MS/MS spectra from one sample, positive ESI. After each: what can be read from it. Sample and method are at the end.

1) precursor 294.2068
m=79.0551;h=12(C6H7+) m=93.0706;h=17(C7H9+) m=107.0861;h=12(C8H11+ loss of C9H17NO3) m=121.0653;h=24(C8H9O+ loss of C9H19NO2) m=135.1173;h=34(C10H15+ loss of C7H13NO3)
m=145.1016;h=37(C11H13+ loss of C6H15NO3) m=163.1122;h=100(C11H15O+ loss of C6H13NO2) m=180.1388;h=60(C11H18NO+ loss of C6H10O2) m=276.1964;h=21(C17H26NO2+ loss of H2O) m=294.2070;h=89(C17H28NO3+ (precursor))
Identity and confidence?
Ion formula C17H28NO3+; adduct and structure open. Confidence 1.00. Elutes at 767 s.
Ranked candidates for C17H27NO3 [M+H]+: CC(C=O)=CCC1CCC(NC(=O)C=CC(C)C)C(C)O1, p=10%; none of these, p=90%

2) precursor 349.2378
m=81.0707;h=68(C6H9+) m=95.0862;h=61(C7H11+) m=129.0703;h=83(C10H9+) m=143.0858;h=64(C11H11+) m=155.0859;h=79(C12H11+ loss of C9H22O4)
m=167.0859;h=76(C13H11+ loss of C8H22O4) m=169.1018;h=70(C13H13+ loss of C8H20O4) m=181.1017;h=81(C14H13+ loss of C7H20O4) m=209.1330;h=65 m=238.1721;h=100(C18H22+•)
What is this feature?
Ion formula C21H33O4+; adduct and structure open. Confidence 0.97. Elutes at 768 s.

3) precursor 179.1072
m=104.9640;h=22 m=105.0705;h=46(C8H9+ loss of C3H6O2) m=109.0654;h=21(C7H9O+ loss of C4H6O) m=132.9587;h=25 m=133.0350;h=34
m=133.0653;h=100(C9H9O+ loss of C2H6O) m=150.9693;h=20 m=151.0758;h=31(C9H11O2+ loss of C2H4) m=161.0965;h=30(C11H13O+ loss of H2O) m=179.1073;h=39(C11H15O2+ (precursor))
What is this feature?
Ion C11H15O2+, likely [M+H]+ of C11H14O2; structure open. Confidence 0.91. Elutes at 769 s.

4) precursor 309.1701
m=57.0708;h=17(C4H9+) m=101.0240;h=14(C4H5O3+) m=121.1018;h=4(C9H13+ loss of C8H12O5) m=161.0715;h=8 m=191.1432;h=2(C13H19O+ loss of C4H6O4)
m=207.1025;h=9(C12H15O3+ loss of C5H10O2) m=209.1540;h=7(C13H21O2+ loss of C4H4O3) m=263.1654;h=2(C16H23O3+ loss of CH2O2) m=291.1591;h=5 m=309.1702;h=100(C17H25O5+ (precursor))
Annotation?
Ion formula C17H25O5+; adduct and structure open. Confidence 1.00. Elutes at 774 s.

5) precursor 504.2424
m=70.0660;h=24(C4H8N+) m=79.0550;h=20(C6H7+) m=107.0859;h=22(C8H11+) m=115.0583;h=21(C6H11S+) m=132.0118;h=62(C4H6NO2S+)
m=183.0810;h=36(C13H11O+) m=186.0589;h=31(C8H12NO2S+) m=228.1059;h=100(C11H18NO2S+) m=241.1229;h=23(C16H17O2+) m=486.2331;h=74(C27H36NO5S+ loss of H2O)
What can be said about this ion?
Level 4: C27H38NO6S+. Elutes at 775 s.

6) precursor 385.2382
m=67.0551;h=55(C5H7+) m=81.0707;h=75(C6H9+) m=97.1019;h=76(C7H13+) m=105.0705;h=55(C8H9+) m=109.1018;h=55(C8H13+)
m=117.0704;h=63(C9H9+) m=131.0860;h=100(C10H11+) m=147.1172;h=71(C11H15+) m=367.2277;h=78(C24H31O3+ loss of H2O) m=385.2386;h=59(C24H33O4+ (precursor))
What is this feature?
Ion formula C24H33O4+; adduct and structure open. Confidence 1.00. Elutes at 778 s.

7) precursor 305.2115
m=81.0707;h=22(C6H9+) m=85.0656;h=19(C5H9O+) m=98.9761;h=22 m=107.0861;h=33(C8H11+ loss of C11H18O3) m=145.1015;h=28(C11H13+ loss of C8H16O3)
m=159.1173;h=31(C12H15+ loss of C7H14O3) m=251.1804;h=20(C19H23+ loss of 3 H2O) m=269.1909;h=27(C19H25O+ loss of 2 H2O) m=287.2011;h=100(C19H27O2+ loss of H2O) m=305.2115;h=59(C19H29O3+ (precursor))
What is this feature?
Ion C19H29O3+, likely [M+H]+ of C19H28O3; structure open. Confidence 0.85. Elutes at 780 s.
Ranked candidates for C19H28O3 [M+H]+: 11-Ketoandrosterone, CC12CC(=O)C3C(CCC4CC(O)CCC43C)C1CCC2=O, p=30%; CC12CCC3C(CC=C4CC(O)CCC43C)C1CCC(=O)O2, p=7%; CC12C(=O)CCC1C1CCC3CC(O)CCC3(C)C1CC2=O, p=5%; CC12CC(=O)CC1C1CCC3CC(O)CCC3(C)C1C(=O)C2, p=4%; CC12CC(=O)C3C(CCC4CCC(O)CC43C)C1CCC2=O, p=4%; none of these, p=50%

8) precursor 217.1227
m=67.0551;h=12(C5H7+ loss of C9H10O2) m=95.0499;h=25(C6H7O+ loss of C8H10O) m=107.0498;h=12(C7H7O+ loss of C7H10O) m=135.0809;h=19(C9H11O+ loss of C5H6O) m=147.0809;h=9(C10H11O+ loss of C4H6O)
m=155.0708;h=10 m=161.0966;h=29(C11H13O+ loss of C3H4O) m=189.0916;h=20(C12H13O2+ loss of C2H4) m=189.1280;h=17(C13H17O+ loss of CO) m=217.1230;h=100(C14H17O2+ (precursor))
Which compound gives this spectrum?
Ion formula C14H17O2+; adduct and structure open. Confidence 0.99. Elutes at 780 s.

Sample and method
Sample origin: Bacillus amyloliquefaciens
Mass spectrometer: Q Exactive
Preparation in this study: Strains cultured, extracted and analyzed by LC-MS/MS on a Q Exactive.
Run details: strain: GZYCT-4
Dataset: Tiny Earth JGI strains Batch 1
